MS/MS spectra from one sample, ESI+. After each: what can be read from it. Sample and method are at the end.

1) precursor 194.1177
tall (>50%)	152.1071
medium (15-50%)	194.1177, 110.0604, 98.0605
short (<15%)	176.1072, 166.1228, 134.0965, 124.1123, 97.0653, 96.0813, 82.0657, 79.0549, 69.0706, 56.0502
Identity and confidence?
Ion formula C11H16NO2+; adduct and structure open. (p = 1.00). Retention time: 2.9 min.
Assigned peaks: 56.0502: C3H6N+; 69.0706: C5H9+; 79.0549: C6H7+; 82.0657: C5H8N+; 96.0813: C6H10N+ (C5H6O2 lost); 97.0653: C6H9O+ (C5H7NO lost); 98.0605: C5H8NO+ (C6H8O lost); 110.0604: C6H8NO+ (C5H8O lost); 124.1123: C8H14N+ (C3H2O2 lost); 134.0965: C9H12N+ (C2H4O2 lost); 152.1071: C9H14NO+ (C2H2O lost); 166.1228: C10H16NO+ (CO lost); 176.1072: C11H14NO+ (H2O lost); 194.1177: precursor

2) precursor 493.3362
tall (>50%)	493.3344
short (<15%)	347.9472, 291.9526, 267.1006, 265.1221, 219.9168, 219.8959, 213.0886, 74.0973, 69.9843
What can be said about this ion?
Unassigned. Retention time: 3.0 min.

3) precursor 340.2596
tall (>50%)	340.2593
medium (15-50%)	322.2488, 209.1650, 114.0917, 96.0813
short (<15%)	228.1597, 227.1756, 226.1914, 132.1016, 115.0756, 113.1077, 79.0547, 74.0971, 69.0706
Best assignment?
Ion formula C18H34N3O3+; adduct and structure open. Likely class: Lactams. (p = 0.99). Retention time: 3.0 min.
Assigned peaks: 69.0706: C5H9+; 74.0971: C4H12N+; 96.0813: C6H10N+; 113.1077: C6H13N2+; 114.0917: C6H12NO+; 132.1016: C6H14NO2+; 209.1650: C12H21N2O+; 226.1914: C12H24N3O+; 227.1756: C12H23N2O2+; 228.1597: C12H22NO3+; 340.2593: precursor

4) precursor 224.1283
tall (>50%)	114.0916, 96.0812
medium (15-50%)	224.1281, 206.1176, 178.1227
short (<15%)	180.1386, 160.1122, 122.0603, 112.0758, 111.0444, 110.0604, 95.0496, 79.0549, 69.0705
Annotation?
Ion formula C12H18NO3+; adduct and structure open. (p = 1.00). Retention time: 3.0 min.
Assigned peaks: 69.0705: C5H9+; 79.0549: C6H7+; 95.0496: C6H7O+; 96.0812: C6H10N+; 110.0604: C6H8NO+; 111.0444: C6H7O2+; 114.0916: C6H12NO+; 160.1122: C11H14N+ (CH2O2 + H2O lost); 178.1227: C11H16NO+ (CH2O2 lost); 180.1386: C11H18NO+ (CO2 lost); 206.1176: C12H16NO2+ (H2O lost); 224.1281: precursor

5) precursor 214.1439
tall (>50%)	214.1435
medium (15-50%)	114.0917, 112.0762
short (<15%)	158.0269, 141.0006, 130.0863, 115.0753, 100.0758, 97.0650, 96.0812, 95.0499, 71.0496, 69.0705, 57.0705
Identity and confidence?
Ion formula C11H20NO3+; adduct and structure open. (p = 1.00). Retention time: 3.0 min.
Assigned peaks: 57.0705: C4H9+; 69.0705: C5H9+; 71.0496: C4H7O+; 95.0499: C6H7O+; 96.0812: C6H10N+; 97.0650: C6H9O+; 100.0758: C5H10NO+; 112.0762: C6H10NO+; 114.0917: C6H12NO+; 115.0753: C6H11O2+ (C5H9NO lost); 130.0863: C6H12NO2+ (C5H8O lost); 214.1435: precursor

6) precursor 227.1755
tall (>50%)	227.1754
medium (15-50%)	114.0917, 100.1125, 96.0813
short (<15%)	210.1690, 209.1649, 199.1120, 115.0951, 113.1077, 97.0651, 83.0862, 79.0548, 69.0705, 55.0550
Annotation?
Ion formula C12H23N2O2+; adduct and structure open. (p = 0.99). Retention time: 3.0 min.
Assigned peaks: 55.0550: C4H7+; 69.0705: C5H9+; 79.0548: C6H7+; 83.0862: C6H11+; 96.0813: C6H10N+; 100.1125: C6H14N+; 113.1077: C6H13N2+; 114.0917: C6H12NO+; 209.1649: C12H21N2O+ (H2O lost); 227.1754: precursor

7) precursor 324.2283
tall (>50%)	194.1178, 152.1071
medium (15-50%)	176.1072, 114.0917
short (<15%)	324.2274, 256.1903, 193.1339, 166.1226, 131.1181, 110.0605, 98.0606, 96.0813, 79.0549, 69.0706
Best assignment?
Ion formula C17H30N3O3+; adduct and structure open. (p = 1.00). Retention time: 3.1 min.
Assigned peaks: 69.0706: C5H9+; 98.0606: C5H8NO+; 110.0605: C6H8NO+; 114.0917: C6H12NO+; 131.1181: C6H15N2O+; 152.1071: C9H14NO+; 166.1226: C10H16NO+; 176.1072: C11H14NO+; 193.1339: C11H17N2O+; 194.1178: C11H16NO2+; 324.2274: precursor

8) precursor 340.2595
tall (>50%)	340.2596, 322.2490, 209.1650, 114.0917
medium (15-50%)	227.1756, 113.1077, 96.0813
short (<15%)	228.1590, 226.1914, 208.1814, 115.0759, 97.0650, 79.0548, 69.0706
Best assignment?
Ion formula C18H34N3O3+; adduct and structure open. Likely class: Lactams. (p = 0.99). Retention time: 3.1 min.
Assigned peaks: 69.0706: C5H9+; 96.0813: C6H10N+; 113.1077: C6H13N2+; 114.0917: C6H12NO+; 209.1650: C12H21N2O+; 226.1914: C12H24N3O+; 227.1756: C12H23N2O2+; 322.2490: C18H32N3O2+ (H2O lost); 340.2596: precursor

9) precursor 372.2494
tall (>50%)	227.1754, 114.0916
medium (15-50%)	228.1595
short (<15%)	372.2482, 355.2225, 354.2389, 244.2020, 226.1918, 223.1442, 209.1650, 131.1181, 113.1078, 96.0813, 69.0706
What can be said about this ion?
Tentative composition C18H34N3O5+. (p = 0.76). Retention time: 3.1 min.
Assigned peaks: 114.0916: C6H12NO+; 131.1181: C6H15N2O+; 227.1754: C12H23N2O2+; 228.1595: C12H22NO3+; 354.2389: C18H32N3O4+ (H2O lost); 372.2482: precursor

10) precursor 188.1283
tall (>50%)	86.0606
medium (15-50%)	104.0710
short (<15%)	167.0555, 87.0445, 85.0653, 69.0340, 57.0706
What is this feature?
Likely formula C9H17NO3 ([M+H]+, ion C9H18NO3+). Likely class: Carboxylic acids and derivatives. (p = 0.98). Retention time: 3.1 min.
Assigned peaks: 57.0706: C4H9+; 85.0653: C5H9O+; 86.0606: C4H8NO+; 87.0445: C4H7O2+; 104.0710: C4H10NO2+ (C5H8O lost)

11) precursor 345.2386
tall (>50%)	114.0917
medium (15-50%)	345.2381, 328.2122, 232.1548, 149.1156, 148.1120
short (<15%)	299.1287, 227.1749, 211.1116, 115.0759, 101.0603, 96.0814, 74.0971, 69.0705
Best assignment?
Likely formula C17H32N2O5 ([M+H]+, ion C17H33N2O5+). Likely class: Fatty Acyls. (p = 0.97). Retention time: 3.1 min.
Assigned peaks: 69.0705: C5H9+; 74.0971: C4H12N+; 96.0814: C6H10N+; 101.0603: C5H9O2+; 114.0917: C6H12NO+; 115.0759: C6H11O2+; 148.1120: C10H14N+; 232.1548: C11H22NO4+; 328.2122: C17H30NO5+ (NH3 lost); 345.2381: precursor

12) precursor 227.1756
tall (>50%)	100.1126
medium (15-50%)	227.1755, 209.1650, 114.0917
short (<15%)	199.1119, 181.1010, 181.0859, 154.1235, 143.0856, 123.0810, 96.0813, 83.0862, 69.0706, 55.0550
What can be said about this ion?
Ion formula C12H23N2O2+; adduct and structure open. (p = 1.00). Retention time: 3.1 min.
Assigned peaks: 55.0550: C4H7+; 83.0862: C6H11+; 96.0813: C6H10N+; 100.1126: C6H14N+; 114.0917: C6H12NO+; 209.1650: C12H21N2O+ (H2O lost); 227.1755: precursor

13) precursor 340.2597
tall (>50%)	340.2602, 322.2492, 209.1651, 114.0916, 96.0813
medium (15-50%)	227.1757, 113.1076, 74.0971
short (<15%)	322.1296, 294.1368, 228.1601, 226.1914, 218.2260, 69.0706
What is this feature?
Ion formula C18H34N3O3+; adduct and structure open. Likely class: Lactams. (p = 0.99). Retention time: 3.2 min.
Assigned peaks: 69.0706: C5H9+; 74.0971: C4H12N+; 96.0813: C6H10N+; 113.1076: C6H13N2+; 114.0916: C6H12NO+; 209.1651: C12H21N2O+; 226.1914: C12H24N3O+; 227.1757: C12H23N2O2+; 228.1601: C12H22NO3+; 322.2492: C18H32N3O2+ (H2O lost); 340.2602: precursor

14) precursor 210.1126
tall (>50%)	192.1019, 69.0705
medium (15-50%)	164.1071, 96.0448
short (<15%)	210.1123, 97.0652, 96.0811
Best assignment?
Likely formula C11H15NO3 ([M+H]+, ion C11H16NO3+). (p = 0.87). Retention time: 3.2 min.
Structure candidates for C11H15NO3 [M+H]+, most likely first: 6-(2-oxo-1-pyridinyl)hexanoic acid, O=C(O)CCCCCn1ccccc1=O: 0.09; 6-(2-methylidene-5-oxopyrrol-1-yl)hexanoic acid, C=C1C=CC(=O)N1CCCCCC(=O)O: 0.05; not listed: 0.86
Assigned peaks: 69.0705: C5H9+; 96.0448: C5H6NO+; 164.1071: C10H14NO+ (CH2O2 lost); 192.1019: C11H14NO2+ (H2O lost); 210.1123: precursor

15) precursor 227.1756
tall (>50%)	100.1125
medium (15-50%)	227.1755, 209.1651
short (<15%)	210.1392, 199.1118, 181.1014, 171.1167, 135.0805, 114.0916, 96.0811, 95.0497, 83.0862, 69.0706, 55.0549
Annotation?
Ion formula C12H23N2O2+; adduct and structure open. Possibly formed in the source. (p = 1.00). Retention time: 3.3 min.
Assigned peaks: 55.0549: C4H7+; 83.0862: C6H11+; 96.0811: C6H10N+; 100.1125: C6H14N+; 114.0916: C6H12NO+; 209.1651: C12H21N2O+ (H2O lost); 227.1755: precursor

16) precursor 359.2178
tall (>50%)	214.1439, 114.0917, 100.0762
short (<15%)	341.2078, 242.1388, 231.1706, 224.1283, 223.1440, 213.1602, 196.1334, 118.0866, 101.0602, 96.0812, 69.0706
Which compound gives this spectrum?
Ion formula C17H31N2O6+; adduct and structure open. (p = 1.00). Retention time: 3.3 min.
Assigned peaks: 69.0706: C5H9+; 96.0812: C6H10N+; 100.0762: C5H10NO+; 101.0602: C5H9O2+; 114.0917: C6H12NO+; 118.0866: C5H12NO2+; 214.1439: C11H20NO3+; 231.1706: C11H23N2O3+; 242.1388: C12H20NO4+

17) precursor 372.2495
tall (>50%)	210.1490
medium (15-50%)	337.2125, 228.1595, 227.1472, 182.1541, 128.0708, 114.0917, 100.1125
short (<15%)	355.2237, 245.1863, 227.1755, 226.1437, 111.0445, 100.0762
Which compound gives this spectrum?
Ion formula C18H34N3O5+; adduct and structure open. Likely class: Fatty Acyls. (p = 0.99). Retention time: 3.3 min.
Assigned peaks: 100.0762: C5H10NO+; 100.1125: C6H14N+; 111.0445: C6H7O2+; 114.0917: C6H12NO+; 128.0708: C6H10NO2+; 182.1541: C11H20NO+; 210.1490: C12H20NO2+; 226.1437: C12H20NO3+; 227.1755: C12H23N2O2+; 228.1595: C12H22NO3+; 245.1863: C12H25N2O3+; 337.2125: C18H29N2O4+ (H2O + NH3 lost); 355.2237: C18H31N2O5+ (NH3 lost)

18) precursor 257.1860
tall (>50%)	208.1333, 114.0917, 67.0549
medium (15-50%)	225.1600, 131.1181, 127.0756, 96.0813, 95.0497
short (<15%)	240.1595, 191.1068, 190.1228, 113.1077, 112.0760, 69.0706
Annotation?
Likely formula C13H24N2O3 ([M+H]+, ion C13H25N2O3+). (p = 0.88). Retention time: 3.3 min.
Assigned peaks: 67.0549: C5H7+; 95.0497: C6H7O+; 96.0813: C6H10N+; 112.0760: C6H10NO+; 113.1077: C6H13N2+; 114.0917: C6H12NO+; 127.0756: C7H11O2+; 131.1181: C6H15N2O+; 208.1333: C12H18NO2+ (CH7NO lost); 225.1600: C12H21N2O2+ (CH4O lost)

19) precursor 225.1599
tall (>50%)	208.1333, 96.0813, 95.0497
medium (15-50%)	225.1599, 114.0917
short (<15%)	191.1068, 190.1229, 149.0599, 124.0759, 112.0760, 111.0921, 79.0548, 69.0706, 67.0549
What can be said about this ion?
Ion formula C12H21N2O2+; adduct and structure open. (p = 0.99). Retention time: 3.3 min.
Assigned peaks: 69.0706: C5H9+; 95.0497: C6H7O+; 96.0813: C6H10N+; 112.0760: C6H10NO+; 114.0917: C6H12NO+; 124.0759: C7H10NO+; 190.1229: C12H16NO+ (H2O + NH3 lost); 208.1333: C12H18NO2+ (NH3 lost); 225.1599: precursor

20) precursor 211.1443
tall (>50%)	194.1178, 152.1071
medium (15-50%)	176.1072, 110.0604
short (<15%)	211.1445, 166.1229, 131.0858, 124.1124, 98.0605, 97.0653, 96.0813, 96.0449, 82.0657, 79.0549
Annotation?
Ion formula C11H19N2O2+; adduct and structure open. (p = 1.00). Retention time: 3.4 min.
Assigned peaks: 98.0605: C5H8NO+; 110.0604: C6H8NO+; 152.1071: C9H14NO+ (C2H5NO lost); 166.1229: C10H16NO+ (CH3NO lost); 176.1072: C11H14NO+ (H2O + NH3 lost); 194.1178: C11H16NO2+ (NH3 lost); 211.1445: precursor

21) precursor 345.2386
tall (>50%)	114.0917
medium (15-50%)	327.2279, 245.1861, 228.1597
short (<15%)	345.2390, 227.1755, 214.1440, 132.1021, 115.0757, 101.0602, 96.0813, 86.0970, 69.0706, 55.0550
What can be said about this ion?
Likely formula C17H32N2O5 ([M+H]+, ion C17H33N2O5+). Likely class: Fatty Acyls. (p = 1.00). Retention time: 3.4 min.
Assigned peaks: 69.0706: C5H9+; 96.0813: C6H10N+; 114.0917: C6H12NO+; 132.1021: C6H14NO2+; 214.1440: C11H20NO3+; 227.1755: C12H23N2O2+; 228.1597: C12H22NO3+; 245.1861: C12H25N2O3+; 327.2279: C17H31N2O4+ (H2O lost); 345.2390: precursor

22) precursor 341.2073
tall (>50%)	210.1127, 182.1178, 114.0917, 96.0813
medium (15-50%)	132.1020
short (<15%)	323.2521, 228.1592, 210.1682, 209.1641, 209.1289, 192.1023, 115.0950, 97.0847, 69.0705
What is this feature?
Ion formula C17H29N2O5+; adduct and structure open. (p = 0.96). Retention time: 3.4 min.
Assigned peaks: 69.0705: C5H9+; 96.0813: C6H10N+; 114.0917: C6H12NO+; 132.1020: C6H14NO2+; 182.1178: C10H16NO2+; 192.1023: C11H14NO2+; 209.1289: C11H17N2O2+; 210.1127: C11H16NO3+; 228.1592: C12H22NO3+

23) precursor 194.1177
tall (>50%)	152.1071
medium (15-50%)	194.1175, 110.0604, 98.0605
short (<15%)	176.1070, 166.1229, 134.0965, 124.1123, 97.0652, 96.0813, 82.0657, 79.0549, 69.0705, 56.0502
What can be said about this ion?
Ion formula C11H16NO2+; adduct and structure open. (p = 1.00). Retention time: 3.4 min.
Assigned peaks: 56.0502: C3H6N+; 69.0705: C5H9+; 79.0549: C6H7+; 82.0657: C5H8N+; 96.0813: C6H10N+ (C5H6O2 lost); 97.0652: C6H9O+ (C5H7NO lost); 98.0605: C5H8NO+ (C6H8O lost); 110.0604: C6H8NO+ (C5H8O lost); 124.1123: C8H14N+ (C3H2O2 lost); 134.0965: C9H12N+ (C2H4O2 lost); 152.1071: C9H14NO+ (C2H2O lost); 166.1229: C10H16NO+ (CO lost); 176.1070: C11H14NO+ (H2O lost); 194.1175: precursor

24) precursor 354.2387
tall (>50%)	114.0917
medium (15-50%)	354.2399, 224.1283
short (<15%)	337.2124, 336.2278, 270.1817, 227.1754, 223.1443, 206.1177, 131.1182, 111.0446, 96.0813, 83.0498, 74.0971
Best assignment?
Ion formula C18H32N3O4+; adduct and structure open. (p = 0.99). Retention time: 3.4 min.
Assigned peaks: 74.0971: C4H12N+; 83.0498: C5H7O+; 96.0813: C6H10N+; 111.0446: C6H7O2+; 114.0917: C6H12NO+; 131.1182: C6H15N2O+; 206.1177: C12H16NO2+; 224.1283: C12H18NO3+; 227.1754: C12H23N2O2+; 337.2124: C18H29N2O4+ (NH3 lost); 354.2399: precursor

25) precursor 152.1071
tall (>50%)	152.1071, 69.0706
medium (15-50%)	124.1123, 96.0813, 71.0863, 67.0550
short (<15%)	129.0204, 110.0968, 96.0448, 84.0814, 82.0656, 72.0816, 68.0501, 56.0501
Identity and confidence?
Ion formula C9H14NO+; adduct and structure open. (p = 1.00). Retention time: 3.4 min.
Assigned peaks: 56.0501: C3H6N+ (C6H8O lost); 67.0550: C5H7+ (C4H7NO lost); 68.0501: C4H6N+ (C5H8O lost); 69.0706: C5H9+ (C4H5NO lost); 71.0863: C5H11+ (C4H3NO lost); 72.0816: C4H10N+ (C5H4O lost); 82.0656: C5H8N+ (C4H6O lost); 84.0814: C5H10N+ (C4H4O lost); 96.0448: C5H6NO+ (C4H8 lost); 96.0813: C6H10N+ (C3H4O lost); 110.0968: C7H12N+ (C2H2O lost); 124.1123: C8H14N+ (CO lost); 152.1071: precursor

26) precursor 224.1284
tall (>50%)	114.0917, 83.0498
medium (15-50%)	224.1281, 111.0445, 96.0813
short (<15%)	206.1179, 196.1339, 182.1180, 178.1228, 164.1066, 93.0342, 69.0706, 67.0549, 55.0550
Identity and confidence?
Ion formula C12H18NO3+; adduct and structure open. (p = 1.00). Retention time: 3.4 min.
Assigned peaks: 55.0550: C4H7+; 83.0498: C5H7O+; 96.0813: C6H10N+; 111.0445: C6H7O2+; 114.0917: C6H12NO+; 178.1228: C11H16NO+ (CH2O2 lost); 206.1179: C12H16NO2+ (H2O lost); 224.1281: precursor

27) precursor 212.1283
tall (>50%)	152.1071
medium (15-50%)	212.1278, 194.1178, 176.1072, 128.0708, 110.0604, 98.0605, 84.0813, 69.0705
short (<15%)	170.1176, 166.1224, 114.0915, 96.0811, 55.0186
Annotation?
Ion formula C11H18NO3+; adduct and structure open. (p = 1.00). Retention time: 3.5 min.
Assigned peaks: 55.0186: C3H3O+; 69.0705: C5H9+; 84.0813: C5H10N+; 96.0811: C6H10N+; 98.0605: C5H8NO+; 110.0604: C6H8NO+; 114.0915: C6H12NO+ (C5H6O2 lost); 128.0708: C6H10NO2+ (C5H8O lost); 152.1071: C9H14NO+ (C2H4O2 lost); 166.1224: C10H16NO+ (CH2O2 lost); 170.1176: C9H16NO2+ (C2H2O lost); 176.1072: C11H14NO+ (2 H2O lost); 194.1178: C11H16NO2+ (H2O lost); 212.1278: precursor

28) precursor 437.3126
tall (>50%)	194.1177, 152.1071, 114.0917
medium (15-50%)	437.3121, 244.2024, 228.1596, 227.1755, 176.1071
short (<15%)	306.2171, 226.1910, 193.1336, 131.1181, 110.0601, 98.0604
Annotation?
Likely formula C23H40N4O4 ([M+H]+, ion C23H41N4O4+). (p = 0.75). Retention time: 3.5 min.
Assigned peaks: 98.0604: C5H8NO+; 110.0601: C6H8NO+; 114.0917: C6H12NO+; 131.1181: C6H15N2O+; 152.1071: C9H14NO+; 176.1071: C11H14NO+; 193.1336: C11H17N2O+; 194.1177: C11H16NO2+; 227.1755: C12H23N2O2+; 228.1596: C12H22NO3+; 244.2024: C12H26N3O2+; 437.3121: precursor

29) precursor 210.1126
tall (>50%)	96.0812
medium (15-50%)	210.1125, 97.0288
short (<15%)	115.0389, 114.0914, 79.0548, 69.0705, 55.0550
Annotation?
Ion formula C11H16NO3+; adduct and structure open. (p = 0.99). Retention time: 3.5 min.
Assigned peaks: 69.0705: C5H9+; 96.0812: C6H10N+; 97.0288: C5H5O2+; 210.1125: precursor

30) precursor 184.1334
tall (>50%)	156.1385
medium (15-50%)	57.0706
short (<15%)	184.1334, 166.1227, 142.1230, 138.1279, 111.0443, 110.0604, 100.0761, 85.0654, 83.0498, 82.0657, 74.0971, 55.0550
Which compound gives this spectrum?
Ion formula C10H18NO2+; adduct and structure open. (p = 1.00). Retention time: 3.6 min.
Assigned peaks: 57.0706: C4H9+; 74.0971: C4H12N+; 85.0654: C5H9O+ (C5H9NO lost); 100.0761: C5H10NO+ (C5H8O lost); 138.1279: C9H16N+ (CH2O2 lost); 156.1385: C9H18NO+ (CO lost); 184.1334: precursor

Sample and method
Source given for the study: environmental samples
Acquired on: Q Exactive HF
Preparation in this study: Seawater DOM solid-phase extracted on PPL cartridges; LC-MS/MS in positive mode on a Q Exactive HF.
Material: seawater dissolved organic matter
Setting: incubation experiment E2
Method: LC-MS/MS positive mode, Q Exactive HF
Extract: PPL solid-phase extraction
Study: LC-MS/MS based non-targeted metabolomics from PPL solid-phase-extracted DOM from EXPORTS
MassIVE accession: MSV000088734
